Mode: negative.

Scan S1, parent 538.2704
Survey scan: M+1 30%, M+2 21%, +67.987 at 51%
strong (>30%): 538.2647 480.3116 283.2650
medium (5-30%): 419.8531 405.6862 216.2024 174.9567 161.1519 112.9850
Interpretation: Not annotated. Eluted at 2.9 min. Energy setting: 25.

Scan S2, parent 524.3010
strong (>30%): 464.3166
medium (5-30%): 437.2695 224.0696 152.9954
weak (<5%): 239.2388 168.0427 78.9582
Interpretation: The ion is C24H47NO9P-. Eluted at 2.1 min. Energy setting: 25.
Peak assignments: 437.2695: C21H42O7P- loss of C3H5NO2; 224.0696: C7H15NO5P-; 152.9954: C3H6O5P-

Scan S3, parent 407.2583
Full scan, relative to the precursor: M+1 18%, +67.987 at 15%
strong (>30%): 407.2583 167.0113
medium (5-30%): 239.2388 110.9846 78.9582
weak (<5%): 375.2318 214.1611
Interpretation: The ion is C20H40O6P-. Eluted at 2.2 min. Energy setting: 25.
Peak assignments: 407.2583: C20H40O6P- precursor; 375.2318: C19H36O5P- loss of CH4O; 239.2388: C16H31O- loss of C4H9O5P; 167.0113: C4H8O5P-

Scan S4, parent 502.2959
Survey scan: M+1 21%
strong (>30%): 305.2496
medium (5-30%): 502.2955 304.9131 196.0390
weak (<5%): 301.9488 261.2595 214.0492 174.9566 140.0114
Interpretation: Level 3: LPE 20:3 | C25H46NO7P | [M-H]-. Eluted at 2.0 min. Energy setting: 25.
Peak assignments: 502.2955: C25H45NO7P- precursor; 305.2496: C20H33O2- loss of C5H12NO5P; 196.0390: C5H11NO5P-

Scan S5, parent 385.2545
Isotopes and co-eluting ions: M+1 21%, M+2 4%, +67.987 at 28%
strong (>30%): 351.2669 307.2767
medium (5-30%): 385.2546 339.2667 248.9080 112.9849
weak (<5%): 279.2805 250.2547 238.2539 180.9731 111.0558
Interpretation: The ion is C20H37N2O3S-. Eluted at 2.6 min. Energy setting: 25.
Peak assignments: 385.2546: C20H37N2O3S- precursor; 351.2669: C20H35N2O3- loss of H2S; 339.2667: C19H35N2O3- loss of CH2S; 307.2767: C19H35N2O- loss of CH2O2S; 111.0558: C5H7N2O-

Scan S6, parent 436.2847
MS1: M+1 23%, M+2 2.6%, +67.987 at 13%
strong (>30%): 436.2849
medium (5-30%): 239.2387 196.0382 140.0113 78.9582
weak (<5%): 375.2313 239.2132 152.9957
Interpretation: The ion is C21H43NO6P-. Class: Glycerophospholipids. Eluted at 2.3 min. Energy setting: 25.
Peak assignments: 436.2849: C21H43NO6P- precursor; 375.2313: C19H36O5P- loss of C2H7NO; 239.2387: C16H31O- loss of C5H12NO5P; 196.0382: C5H11NO5P-; 140.0113: C2H7NO4P-

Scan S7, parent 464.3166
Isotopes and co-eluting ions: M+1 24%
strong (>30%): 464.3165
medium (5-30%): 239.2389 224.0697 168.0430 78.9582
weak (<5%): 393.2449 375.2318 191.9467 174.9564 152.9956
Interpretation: The ion is C23H47NO6P-. Eluted at 2.1 min. Energy setting: 25.
Peak assignments: 464.3165: C23H47NO6P- precursor; 375.2318: C19H36O5P- loss of C4H11NO; 239.2389: C16H31O-; 224.0697: C7H15NO5P-; 168.0430: C4H11NO4P-; 152.9956: C3H6O5P-

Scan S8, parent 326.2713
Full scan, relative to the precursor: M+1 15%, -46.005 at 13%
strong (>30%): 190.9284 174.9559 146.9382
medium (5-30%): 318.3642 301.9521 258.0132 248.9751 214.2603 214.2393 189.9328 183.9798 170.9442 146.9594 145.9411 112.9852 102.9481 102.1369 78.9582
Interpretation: Unassigned. Eluted at 3.0 min. Energy setting: 25.

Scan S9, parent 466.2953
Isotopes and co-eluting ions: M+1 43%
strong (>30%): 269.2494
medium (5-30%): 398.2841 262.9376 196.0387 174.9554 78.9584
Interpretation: Lipid: LPE 17:0 (C22H46NO7P, [M-H]-). Eluted at 2.3 min. Energy setting: 25.
Peak assignments: 269.2494: C17H33O2- loss of C5H12NO5P; 196.0387: C5H11NO5P-; 78.9584: O3P-

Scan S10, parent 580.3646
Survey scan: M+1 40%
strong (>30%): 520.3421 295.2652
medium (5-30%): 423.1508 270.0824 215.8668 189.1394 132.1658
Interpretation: Fragments are those of a lysophosphatidylcholine. Mass fits LPC 19:1, C27H54NO7P, as [M+HCOO]-. Eluted at 2.3 min. Energy setting: 25.
Peak assignments: 520.3421: C26H51NO7P- loss of C2H4O2; 295.2652: C19H35O2-

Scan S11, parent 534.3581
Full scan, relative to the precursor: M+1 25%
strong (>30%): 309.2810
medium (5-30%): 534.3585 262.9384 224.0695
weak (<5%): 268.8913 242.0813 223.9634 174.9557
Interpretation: The ion is C27H53NO7P-. Eluted at 2.7 min. Energy setting: 25.
Peak assignments: 534.3585: C27H53NO7P- precursor; 309.2810: C20H37O2-; 224.0695: C7H15NO5P-

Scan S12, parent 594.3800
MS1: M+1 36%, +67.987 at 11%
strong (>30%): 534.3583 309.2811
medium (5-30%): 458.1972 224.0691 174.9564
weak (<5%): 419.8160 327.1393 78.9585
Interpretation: Lipid: LPC 20:1 (C28H56NO7P, [M+HCOO]-). Eluted at 2.8 min. Energy setting: 25.
Peak assignments: 534.3583: C27H53NO7P- loss of C2H4O2; 309.2811: C20H37O2-; 224.0691: C7H15NO5P-

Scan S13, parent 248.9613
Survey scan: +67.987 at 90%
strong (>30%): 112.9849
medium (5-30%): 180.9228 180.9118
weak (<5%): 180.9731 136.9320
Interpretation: Unassigned. Eluted at 2.3 min. Energy setting: 25.

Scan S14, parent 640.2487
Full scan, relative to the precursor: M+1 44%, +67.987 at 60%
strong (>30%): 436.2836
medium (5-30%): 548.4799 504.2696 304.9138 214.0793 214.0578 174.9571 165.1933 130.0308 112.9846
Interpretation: Unassigned. Eluted at 2.4 min. Energy setting: 25.

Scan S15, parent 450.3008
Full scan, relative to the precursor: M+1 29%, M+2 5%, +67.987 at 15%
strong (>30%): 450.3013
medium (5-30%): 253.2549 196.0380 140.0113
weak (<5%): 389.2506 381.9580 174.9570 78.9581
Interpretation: The ion is C22H45NO6P-. Eluted at 2.5 min. Energy setting: 25.
Peak assignments: 450.3013: C22H45NO6P- precursor; 253.2549: C17H33O- loss of C5H12NO5P; 196.0380: C5H11NO5P-; 140.0113: C2H7NO4P-

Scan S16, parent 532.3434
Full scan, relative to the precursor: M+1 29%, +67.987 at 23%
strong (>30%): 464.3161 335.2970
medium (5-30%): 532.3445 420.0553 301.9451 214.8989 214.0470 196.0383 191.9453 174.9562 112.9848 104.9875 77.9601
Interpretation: Lipid: LPE 22:2 (C27H52NO7P, [M-H]-). The chain is known only by its carbons and double bonds. Eluted at 3.2 min. Energy setting: 25.
Peak assignments: 532.3445: C27H51NO7P- precursor; 464.3161: C23H47NO6P- loss of C4H4O; 335.2970: C22H39O2- loss of C5H12NO5P; 196.0383: C5H11NO5P-

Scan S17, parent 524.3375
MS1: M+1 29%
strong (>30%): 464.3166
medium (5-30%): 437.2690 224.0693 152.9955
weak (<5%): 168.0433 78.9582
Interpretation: The ion is C25H51NO8P-. Eluted at 2.1 min. Energy setting: 25.
Peak assignments: 464.3166: C23H47NO6P- loss of C2H4O2; 437.2690: C21H42O7P- loss of C4H9NO; 224.0693: C7H15NO5P-; 152.9955: C3H6O5P-

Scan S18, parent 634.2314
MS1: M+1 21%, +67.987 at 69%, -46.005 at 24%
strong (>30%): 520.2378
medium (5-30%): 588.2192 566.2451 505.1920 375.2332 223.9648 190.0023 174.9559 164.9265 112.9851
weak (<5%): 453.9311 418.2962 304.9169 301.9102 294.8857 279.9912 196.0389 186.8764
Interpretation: Not annotated. Eluted at 2.2 min. Energy setting: 25.

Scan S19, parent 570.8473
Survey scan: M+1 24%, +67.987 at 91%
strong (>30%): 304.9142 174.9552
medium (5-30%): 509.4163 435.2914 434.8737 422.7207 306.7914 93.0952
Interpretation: No confident match or formula. Eluted at 3.1 min. Energy setting: 25.

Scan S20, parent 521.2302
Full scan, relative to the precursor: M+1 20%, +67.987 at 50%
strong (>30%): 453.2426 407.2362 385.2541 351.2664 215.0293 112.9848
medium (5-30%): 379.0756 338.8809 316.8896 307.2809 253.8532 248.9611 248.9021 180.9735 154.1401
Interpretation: Unknown. Eluted at 2.6 min. Energy setting: 25.

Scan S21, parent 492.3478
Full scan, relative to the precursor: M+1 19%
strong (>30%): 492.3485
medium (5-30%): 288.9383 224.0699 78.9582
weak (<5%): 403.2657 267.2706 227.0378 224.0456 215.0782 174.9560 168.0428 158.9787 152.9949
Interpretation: The ion is C25H51NO6P-. Eluted at 3.0 min. Energy setting: 25.
Peak assignments: 492.3485: C25H51NO6P- precursor; 267.2706: C18H35O-; 224.0699: C7H15NO5P-; 168.0428: C4H11NO4P-

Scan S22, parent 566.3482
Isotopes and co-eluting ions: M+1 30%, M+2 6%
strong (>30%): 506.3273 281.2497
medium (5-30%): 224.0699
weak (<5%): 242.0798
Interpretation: C27H53NO9P-; most likely C26H52NO7P as [M+HCOO]-. No structure assigned. Eluted at 1.9 min. Energy setting: 25.
Peak assignments: 506.3273: C25H49NO7P- loss of C2H4O2; 281.2497: C18H33O2-; 224.0699: C7H15NO5P-

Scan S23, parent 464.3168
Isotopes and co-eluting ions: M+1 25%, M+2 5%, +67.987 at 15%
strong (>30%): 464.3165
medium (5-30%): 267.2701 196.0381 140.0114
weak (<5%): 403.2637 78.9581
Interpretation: The ion is C23H47NO6P-. Eluted at 3.3 min. Energy setting: 25.
Peak assignments: 464.3165: C23H47NO6P- precursor; 403.2637: C21H40O5P- loss of C2H7NO; 267.2701: C18H35O- loss of C5H12NO5P; 196.0381: C5H11NO5P-; 140.0114: C2H7NO4P-

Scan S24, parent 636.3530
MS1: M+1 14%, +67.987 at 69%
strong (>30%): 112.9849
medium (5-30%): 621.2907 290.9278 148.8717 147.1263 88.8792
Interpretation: Unknown. Eluted at 2.6 min. Energy setting: 25.

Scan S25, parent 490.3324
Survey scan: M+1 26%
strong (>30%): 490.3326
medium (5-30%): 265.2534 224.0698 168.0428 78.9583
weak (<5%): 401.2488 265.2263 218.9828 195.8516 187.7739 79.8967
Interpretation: The ion is C25H49NO6P-. Eluted at 2.2 min. Energy setting: 25.
Peak assignments: 490.3326: C25H49NO6P- precursor; 224.0698: C7H15NO5P-; 168.0428: C4H11NO4P-

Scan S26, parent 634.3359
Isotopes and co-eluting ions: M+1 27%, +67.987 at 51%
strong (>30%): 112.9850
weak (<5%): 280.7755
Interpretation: The ion is C28H54NNaO11P-. This ion alone may not settle the call. Eluted at 2.0 min. Energy setting: 25.
Peak assignments: 112.9850: C2H2NaO4-

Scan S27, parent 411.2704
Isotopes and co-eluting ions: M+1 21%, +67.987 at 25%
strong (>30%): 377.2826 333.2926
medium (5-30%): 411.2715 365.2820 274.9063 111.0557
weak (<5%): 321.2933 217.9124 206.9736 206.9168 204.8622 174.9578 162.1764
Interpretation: C22H39N2O3S-; most likely C22H40N2O3S as [M-H]-. No structure assigned. Eluted at 2.7 min. Energy setting: 25.
Peak assignments: 411.2715: C22H39N2O3S- precursor; 377.2826: C22H37N2O3- loss of H2S; 365.2820: C21H37N2O3- loss of CH2S; 333.2926: C21H37N2O- loss of CH2O2S

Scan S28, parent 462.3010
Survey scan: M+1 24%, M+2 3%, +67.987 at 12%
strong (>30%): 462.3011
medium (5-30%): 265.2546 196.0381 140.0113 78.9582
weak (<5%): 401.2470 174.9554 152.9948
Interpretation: The ion is C23H45NO6P-. Class: Glycerophospholipids. Eluted at 2.3 min. Energy setting: 25.
Peak assignments: 462.3011: C23H45NO6P- precursor; 401.2470: C21H38O5P- loss of C2H7NO; 265.2546: C18H33O- loss of C5H12NO5P; 196.0381: C5H11NO5P-; 140.0113: C2H7NO4P-

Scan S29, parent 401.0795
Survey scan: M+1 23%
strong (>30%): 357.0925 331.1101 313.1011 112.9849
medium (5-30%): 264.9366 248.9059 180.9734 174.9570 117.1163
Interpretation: No confident match or formula. Eluted at 2.4 min. Energy setting: 25.

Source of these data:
Sample origin: Homo sapiens
Acquired on: ABI Sciex 6600 TripleTOF
Sample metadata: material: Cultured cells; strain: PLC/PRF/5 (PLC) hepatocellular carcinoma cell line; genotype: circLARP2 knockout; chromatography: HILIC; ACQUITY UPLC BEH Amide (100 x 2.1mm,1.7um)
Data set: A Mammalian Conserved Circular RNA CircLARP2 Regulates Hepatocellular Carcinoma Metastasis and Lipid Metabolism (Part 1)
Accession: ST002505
